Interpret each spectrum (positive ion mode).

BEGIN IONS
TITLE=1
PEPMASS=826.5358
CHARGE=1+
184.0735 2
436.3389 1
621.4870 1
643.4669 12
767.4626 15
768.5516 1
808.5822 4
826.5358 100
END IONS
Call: Likely formula C46H78NO8P ([M+Na]+, ion C46H78NNaO8P+). Class: Glycerophospholipids. RT 337 s.
Peak formulas, by exact mass: 436.3389 C24H47NNaO4+ | 767.4626 C43H69NaO8P+ loss of C3H9N | 826.5358 C46H78NNaO8P+ precursor

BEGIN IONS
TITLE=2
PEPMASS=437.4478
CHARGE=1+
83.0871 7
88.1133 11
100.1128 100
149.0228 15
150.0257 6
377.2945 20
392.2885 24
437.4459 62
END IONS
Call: Likely formula C28H56N2O ([M+H]+, ion C28H57N2O+). RT 265 s.
Peak formulas, by exact mass: 100.1128 C6H14N+ | 437.4459 C28H57N2O+ precursor

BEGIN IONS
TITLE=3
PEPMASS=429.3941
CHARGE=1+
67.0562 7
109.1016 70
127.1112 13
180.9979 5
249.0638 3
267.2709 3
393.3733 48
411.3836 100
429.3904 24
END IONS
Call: Likely formula C26H52O4 ([M+H]+, ion C26H53O4+). Class: Fatty Acyls. RT 273 s.
Peak formulas, by exact mass: 109.1016 C8H13+ | 127.1112 C8H15O+ | 393.3733 C26H49O2+ loss of 2 H2O | 411.3836 C26H51O3+ loss of H2O | 429.3904 C26H53O4+ precursor

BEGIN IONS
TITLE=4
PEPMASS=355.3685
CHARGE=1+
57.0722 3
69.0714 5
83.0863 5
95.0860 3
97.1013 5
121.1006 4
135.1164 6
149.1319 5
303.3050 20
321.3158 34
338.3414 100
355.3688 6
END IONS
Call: Tentative composition C22H47N2O+. RT 268 s.
Peak formulas, by exact mass: 83.0863 C6H11+ | 97.1013 C7H13+ | 121.1006 C9H13+ | 135.1164 C10H15+ | 149.1319 C11H17+ | 338.3414 C22H44NO+ loss of NH3 | 355.3688 C22H47N2O+ precursor

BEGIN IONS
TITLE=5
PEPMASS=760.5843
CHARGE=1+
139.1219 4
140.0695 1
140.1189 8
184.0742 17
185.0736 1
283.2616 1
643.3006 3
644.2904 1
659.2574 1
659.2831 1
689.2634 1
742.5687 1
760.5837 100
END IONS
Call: [M+H]+ of PC 34:1, C42H82NO8P (rule-based lipid annotation). RT 282 s.
Peak formulas, by exact mass: 184.0742 C5H15NO4P+ | 760.5837 C42H83NO8P+ precursor

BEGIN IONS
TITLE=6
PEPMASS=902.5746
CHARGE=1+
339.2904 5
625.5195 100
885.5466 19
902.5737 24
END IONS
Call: Likely formula C47H81O13P ([M+NH4]+, ion C47H85NO13P+). Class: Glycerophospholipids. RT 317 s.
Peak formulas, by exact mass: 339.2904 C21H39O3+ | 885.5466 C47H82O13P+ loss of NH3 | 902.5737 C47H85NO13P+ precursor

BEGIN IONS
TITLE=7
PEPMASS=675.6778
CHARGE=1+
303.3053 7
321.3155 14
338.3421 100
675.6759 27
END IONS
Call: Ion formula C44H87N2O2+; adduct and structure open. Class: Fatty Acyls. RT 266 s.
Peak formulas, by exact mass: 303.3053 C22H39+ | 321.3155 C22H41O+ | 338.3421 C22H44NO+ | 675.6759 C44H87N2O2+ precursor

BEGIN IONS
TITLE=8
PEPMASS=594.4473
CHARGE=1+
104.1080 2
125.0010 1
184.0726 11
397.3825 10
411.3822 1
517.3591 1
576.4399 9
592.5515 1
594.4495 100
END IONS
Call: Level 3: LPC 23:0 | C31H64NO7P | [M+H]+. RT 283 s.
Peak formulas, by exact mass: 104.1080 C5H14NO+ | 125.0010 C2H6O4P+ | 184.0726 C5H15NO4P+ | 397.3825 C29H49+ | 411.3822 C26H51O3+ | 576.4399 C31H63NO6P+ loss of H2O | 594.4495 C31H65NO7P+ precursor

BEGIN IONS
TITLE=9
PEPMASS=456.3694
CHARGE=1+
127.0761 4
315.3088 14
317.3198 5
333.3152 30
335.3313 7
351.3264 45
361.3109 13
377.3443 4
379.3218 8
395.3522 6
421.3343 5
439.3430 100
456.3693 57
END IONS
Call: Likely formula C26H46O5 ([M+NH4]+, ion C26H50NO5+). Class: Fatty Acyls. RT 240 s.
Peak formulas, by exact mass: 317.3198 C23H41+ | 333.3152 C23H41O+ | 335.3313 C23H43O+ | 351.3264 C23H43O2+ | 361.3109 C24H41O2+ loss of C2H9NO3 | 377.3443 C25H45O2+ loss of CH5NO3 | 379.3218 C24H43O3+ loss of C2H7NO2 | 395.3522 C25H47O3+ loss of CH3NO2 | 421.3343 C26H45O4+ loss of H2O + NH3 | 439.3430 C26H47O5+ loss of NH3 | 456.3693 C26H50NO5+ precursor
Structure candidates for C26H46O5 [M+NH4]+, most likely first: CCCCCCCCCCCCCCCCCC=C1CC(CO)(COC(C)=O)OC1=O 46% | not listed 54%

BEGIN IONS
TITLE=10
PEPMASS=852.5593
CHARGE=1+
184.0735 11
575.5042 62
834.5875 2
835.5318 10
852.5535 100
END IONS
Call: Fragments are those of a phosphatidylinositol. Mass fits PI 34:2, C43H79O13P, as [M+NH4]+. Only the total of carbons and double bonds is known. RT 312 s.
Peak formulas, by exact mass: 575.5042 C37H67O4+ | 835.5318 C43H80O13P+ loss of NH3 | 852.5535 C43H83NO13P+ precursor

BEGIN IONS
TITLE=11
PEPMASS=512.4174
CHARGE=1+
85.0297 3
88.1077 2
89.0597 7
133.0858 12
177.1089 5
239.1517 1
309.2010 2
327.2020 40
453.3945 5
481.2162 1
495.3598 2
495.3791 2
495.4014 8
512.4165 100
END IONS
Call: Likely formula C26H54O8 ([M+NH4]+, ion C26H58NO8+). Class: Organooxygen compounds. RT 316 s.
Peak formulas, by exact mass: 89.0597 C4H9O2+ | 133.0858 C6H13O3+ | 327.2020 C14H31O8+ | 512.4165 C26H58NO8+ precursor
Structure candidates for C26H54O8 [M+NH4]+, most likely first: Dodecylheptaglycol, CCCCCCCCCCCCOCCOCCOCCOCCOCCOCCOCCO 13% | CCCCCCCCCCC(C)OCCOCCOCCOCCOCCOCCOCCO (in silico) 7% | CCCCCCCC(CCCC)OCCOCCOCCOCCOCCOCCOCCO 6% | not listed 74%

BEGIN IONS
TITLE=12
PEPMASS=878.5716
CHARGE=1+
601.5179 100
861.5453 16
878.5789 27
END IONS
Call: Likely formula C45H81O13P ([M+NH4]+, ion C45H85NO13P+). Class: Glycerophospholipids. RT 320 s.
Peak formulas, by exact mass: 601.5179 C39H69O4+ | 861.5453 C45H82O13P+ loss of NH3 | 878.5789 C45H85NO13P+ precursor

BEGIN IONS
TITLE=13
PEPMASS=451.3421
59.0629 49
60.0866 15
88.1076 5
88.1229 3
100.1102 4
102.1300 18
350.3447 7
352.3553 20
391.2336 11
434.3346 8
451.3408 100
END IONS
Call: Not annotated. RT 298 s.

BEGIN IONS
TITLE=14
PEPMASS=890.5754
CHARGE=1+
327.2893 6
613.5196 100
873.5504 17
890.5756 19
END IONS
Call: Likely formula C46H81O13P ([M+NH4]+, ion C46H85NO13P+). Class: Glycerophospholipids. RT 328 s.
Peak formulas, by exact mass: 327.2893 C20H39O3+ | 613.5196 C40H69O4+ | 873.5504 C46H82O13P+ loss of NH3 | 890.5756 C46H85NO13P+ precursor

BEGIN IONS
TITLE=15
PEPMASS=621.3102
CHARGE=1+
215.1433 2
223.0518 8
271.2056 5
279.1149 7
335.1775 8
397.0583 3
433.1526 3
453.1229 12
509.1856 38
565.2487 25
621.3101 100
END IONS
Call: Likely formula C33H50O7P2 ([M+H]+, ion C33H51O7P2+). Class: Benzene and substituted derivatives. RT 276 s.
Peak formulas, by exact mass: 215.1433 C15H19O+ | 223.0518 C11H12O3P+ | 271.2056 C19H27O+ | 279.1149 C15H20O3P+ | 397.0583 C17H19O7P2+ | 433.1526 C19H31O7P2+ | 453.1229 C21H27O7P2+ | 509.1856 C25H35O7P2+ | 565.2487 C29H43O7P2+ loss of C4H8 | 621.3101 C33H51O7P2+ precursor
Structure candidates for C33H50O7P2 [M+H]+, most likely first: CC(C)(C)c1ccc(OP2OCC3(CO2)COP(=O)(Oc2ccc(C(C)(C)C)cc2C(C)(C)C)OC3)c(C(C)(C)C)c1 30% | CC(C)(C)c1ccc(OP2(=O)OCC3(CO2)COP(=O)(c2ccc(C(C)(C)C)cc2C(C)(C)C)OC3)c(C(C)(C)C)c1 (in silico) 4% | not listed 66%

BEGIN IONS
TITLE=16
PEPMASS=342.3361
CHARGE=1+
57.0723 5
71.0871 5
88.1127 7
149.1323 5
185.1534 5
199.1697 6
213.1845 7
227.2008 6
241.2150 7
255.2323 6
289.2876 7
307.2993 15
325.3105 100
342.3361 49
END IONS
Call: Ion formula C21H44NO2+; adduct and structure open. RT 244 s.
Peak formulas, by exact mass: 149.1323 C11H17+ | 185.1534 C11H21O2+ | 199.1697 C12H23O2+ | 213.1845 C13H25O2+ | 227.2008 C14H27O2+ | 255.2323 C16H31O2+ loss of C5H13N | 289.2876 C21H37+ loss of 2 H2O + NH3 | 307.2993 C21H39O+ loss of H2O + NH3 | 325.3105 C21H41O2+ loss of NH3 | 342.3361 C21H44NO2+ precursor
Structure candidates for C21H40O2 [M+NH4]+, most likely first: 10-[(1R,2S)-2-octylcyclopropyl]decanoic acid, CCCCCCCCC1CC1CCCCCCCCCC(=O)O 10% | not listed 90%

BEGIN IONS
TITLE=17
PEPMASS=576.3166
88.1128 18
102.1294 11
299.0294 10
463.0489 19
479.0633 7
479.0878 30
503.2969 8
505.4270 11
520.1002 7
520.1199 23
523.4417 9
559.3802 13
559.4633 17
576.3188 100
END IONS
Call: Not annotated. RT 278 s.

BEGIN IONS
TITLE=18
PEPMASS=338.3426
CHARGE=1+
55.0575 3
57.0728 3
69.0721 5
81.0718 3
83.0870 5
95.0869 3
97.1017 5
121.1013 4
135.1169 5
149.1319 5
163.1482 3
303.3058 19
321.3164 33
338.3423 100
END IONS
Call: Ion formula C22H44NO+; adduct and structure open. Class: Fatty Acyls. RT 265 s.
Peak formulas, by exact mass: 97.1017 C7H13+ | 121.1013 C9H13+ | 135.1169 C10H15+ | 149.1319 C11H17+ | 163.1482 C12H19+ | 303.3058 C22H39+ loss of H2O + NH3 | 321.3164 C22H41O+ loss of NH3 | 338.3423 C22H44NO+ precursor

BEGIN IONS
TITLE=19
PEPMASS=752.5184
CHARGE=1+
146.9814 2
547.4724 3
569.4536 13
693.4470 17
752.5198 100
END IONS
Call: Likely formula C40H76NO8P ([M+Na]+, ion C40H76NNaO8P+). Class: Glycerophospholipids. RT 336 s.
Peak formulas, by exact mass: 146.9814 C2H5NaO4P+ | 693.4470 C37H67NaO8P+ loss of C3H9N | 752.5198 C40H76NNaO8P+ precursor

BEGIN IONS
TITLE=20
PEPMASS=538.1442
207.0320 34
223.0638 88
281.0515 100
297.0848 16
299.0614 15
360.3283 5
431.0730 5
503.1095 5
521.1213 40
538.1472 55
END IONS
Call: Unknown. RT 266 s.

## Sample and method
Source: Rattus norvegicus
Study design: Plasma metabolomics of rats selected for high or low response to training (HRT, LRT) or high or low intrinsic running capacity (HCR, LCR). Aged rats were trained or left untrained, and young, mature and old animals were compared.
Sample: treatment: untrained control; sex: Male; material: plasma; strain: low capacity runner (LCR); method: RP LC-QTOF; time: 4 week of age
Study: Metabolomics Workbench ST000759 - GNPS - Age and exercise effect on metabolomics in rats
